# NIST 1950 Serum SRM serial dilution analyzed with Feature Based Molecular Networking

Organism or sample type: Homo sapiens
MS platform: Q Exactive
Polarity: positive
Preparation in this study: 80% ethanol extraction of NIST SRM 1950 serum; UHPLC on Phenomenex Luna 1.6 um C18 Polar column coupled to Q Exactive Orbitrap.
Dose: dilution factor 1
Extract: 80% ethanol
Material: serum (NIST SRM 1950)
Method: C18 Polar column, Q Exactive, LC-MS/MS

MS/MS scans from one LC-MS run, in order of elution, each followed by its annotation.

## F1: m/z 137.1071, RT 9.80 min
137.1071 100 precursor
109.0760 15 C6H9N2+ loss of C2H4
95.0603 11 C5H7N2+ loss of C3H6
110.0712 10
97.0762 7 C5H9N2+ loss of C3H4
96.0807 7 C6H10N+ loss of C2H3N
96.0554 6
120.0554 4
119.0601 4
68.0496 4 C4H6N+ loss of C4H7N
122.0837 3 C7H10N2+•
120.0802 3 C8H10N+ loss of NH3
94.0651 3 C6H8N+ loss of C2H5N
56.0499 3 C3H6N+ loss of C5H7N
111.0551 3
121.0757 3 C7H9N2+ loss of CH4
96.0680 3
110.0965 3 C7H12N+ loss of HCN
110.0597 3
82.0652 2 C5H8N+ loss of C3H5N
80.0496 2 C5H6N+ loss of C3H7N
97.0633 2
Result: Composition C8H13N2+; not identified further.

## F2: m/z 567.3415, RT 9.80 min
455.2166 100 C21H37NaO7P+
375.2504 73 C21H36NaO4+
567.3414 67 precursor
456.2202 8
376.2544 7
85.0285 6 C4H5O2+
146.9815 3
Result: Likely formula C29H53O7P ([M+Na]+, ion C29H53NaO7P+). Another ion of the same compound would help confirm this.

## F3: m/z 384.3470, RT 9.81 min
338.3412 100 C22H44NO+ loss of CH2O2
97.1013 32 C7H13+
321.3164 29
83.0856 25 C6H11+
57.0703 23 C4H9+
71.0858 20 C5H11+
303.3038 20 C22H39+ loss of CH7NO3
69.0703 19 C5H9+
95.0852 19 C7H11+
111.1168 18 C8H15+
121.1013 18 C9H13+
339.3474 17
184.0738 16
81.0700 10 C6H9+
135.1165 9 C10H15+
109.1013 9 C8H13+
114.0911 8 C6H12NO+
149.1329 8 C11H17+
85.1012 8 C6H13+
111.0805 6 C7H11O+
93.0696 6 C7H9+
107.0855 6 C8H11+
Result: Likely formula C23H45NO3 ([M+H]+, ion C23H46NO3+).
Possible structures for C23H45NO3 [M+H]+ (probability): 23-amino-23-oxotricosanoic acid, NC(=O)CCCCCCCCCCCCCCCCCCCCCC(=O)O, p=14%; not listed, p=86%

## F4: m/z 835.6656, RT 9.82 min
184.0732 100
146.9816 97 C2H5NaO4P+
86.0964 84 C5H12N+
652.6108 31
776.5986 22
651.5260 9
125.0000 5
67.0547 5 C5H7+
81.0699 4 C6H9+
71.0734 4
57.0704 4
777.5905 4
185.0755 3
821.6038 3
95.0856 3
93.0695 3
773.4077 3
530.9285 3
79.0545 2
59.0377 2
58.0743 2
71.0857 2
Result: Composition C47H93N2NaO6P+; not identified further. Likely class: Sphingolipids.

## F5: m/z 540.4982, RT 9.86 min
85.0284 100 C4H5O2+
540.4958 44 precursor
60.0812 14 C3H10N+
256.2629 5 C16H34NO+
311.2923 4
481.4220 3
144.1018 2
Result: CAR 26:0, C33H65NO4, [M+H]+; acylcarnitine by its class-specific fragments.

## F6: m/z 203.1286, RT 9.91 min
203.1293 100 precursor
162.1025 19 C9H12N3+ loss of C2H3N
161.0822 17 C8H9N4+ loss of C3H6
163.0976 16 C8H11N4+ loss of C3H4
91.9289 15
121.0758 9 C7H9N2+ loss of C4H6N2
122.0713 8 C6H8N3+ loss of C5H7N
175.0980 8 C9H11N4+ loss of C2H4
186.1024 8 C11H12N3+ loss of NH3
162.9067 7
162.0899 6 C8H10N4+•
185.0826 6
162.0775 5
147.0917 5 C9H11N2+ loss of C2H4N2
187.0978 5 C10H11N4+ loss of CH4
91.9239 4
134.8942 4
166.2014 4
Result: Ion formula probably C11H15N4+.

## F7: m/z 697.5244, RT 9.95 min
514.4589 100 C32H61NNaO2+
638.4516 53 C34H66NNaO6P+ loss of C3H9N
86.0964 51 C5H12N+
146.9816 46 C2H5NaO4P+
515.4618 17
697.5226 15 precursor
639.4523 8
474.4666 5 C32H60NO+
71.0732 4
280.2627 3
492.4756 3
Result: Lipid SM 32:1;O2 (C37H75N2O6P, [M+Na]+); chains and positions are not fixed.

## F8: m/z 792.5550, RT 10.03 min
184.0732 100 C5H15NO4P+
86.0964 20 C5H12N+
185.0770 14
186.0779 9
146.9816 5
125.0000 5 C2H6O4P+
Result: Ion formula probably C45H79NO8P+.

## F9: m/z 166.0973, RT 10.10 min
124.0868 100 C6H10N3+ loss of C2H2O
166.0973 49 precursor
125.0821 44
83.0604 29 C4H7N2+ loss of C4H5NO
148.0868 28 C8H10N3+ loss of H2O
107.0603 12 C6H7N2+ loss of C2H5NO
125.0710 11 C6H9N2O+ loss of C2H3N
149.0822 8
102.9561 7
149.0705 6 C8H9N2O+ loss of NH3
125.9720 6
84.0444 6 C4H6NO+ loss of C4H6N2
59.0607 5 C2H7N2+
123.0911 4
116.9720 4
84.9457 2
Result: Likely formula C8H11N3O ([M+H]+, ion C8H12N3O+).

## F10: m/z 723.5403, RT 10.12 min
540.4744 100 C34H63NNaO2+
86.0964 55 C5H12N+
146.9816 49 C2H5NaO4P+
664.4675 48 C36H68NNaO6P+ loss of C3H9N
541.4770 16
723.5380 15 precursor
665.4695 10
500.4800 6 C32H63NNaO+
71.0730 4
280.2623 3
95.0854 3
81.0699 2
67.0546 2
Result: Composition C39H77N2NaO6P+; not identified further. Likely class: Sphingolipids.

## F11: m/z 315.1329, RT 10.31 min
255.1127 100 C15H15N2O2+ loss of C2H4O2
227.1176 34 C14H15N2O+ loss of C3H4O3
269.1280 19 C16H17N2O2+ loss of CH2O2
297.1219 11 C17H17N2O3+ loss of H2O
315.1347 10 precursor
287.1387 8 C16H19N2O3+ loss of CO
240.0905 6
297.0532 5
294.7593 5
50.0402 4
Result: Likely formula C17H18N2O4 ([M+H]+, ion C17H19N2O4+).

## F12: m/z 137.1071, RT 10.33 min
137.1071 100 precursor
109.0759 10 C6H9N2+ loss of C2H4
95.0602 7 C5H7N2+ loss of C3H6
97.0762 7 C5H9N2+ loss of C3H4
96.0555 6
110.0714 6
96.0807 5 C6H10N+ loss of C2H3N
120.0808 3 C8H10N+ loss of NH3
122.0834 3 C7H10N2+•
56.0498 3 C3H6N+ loss of C5H7N
94.0649 3 C6H8N+ loss of C2H5N
120.0552 3
96.0684 2
119.0603 2
121.0755 1 C7H9N2+ loss of CH4
80.0495 1 C5H6N+ loss of C3H7N
108.0807 1 C7H10N+ loss of CH3N
82.0650 1 C5H8N+ loss of C3H5N
110.0786 1
69.0451 1 C3H5N2+ loss of C5H8
110.0597 1
110.0961 1 C7H12N+ loss of HCN
Result: Composition C8H13N2+; not identified further.
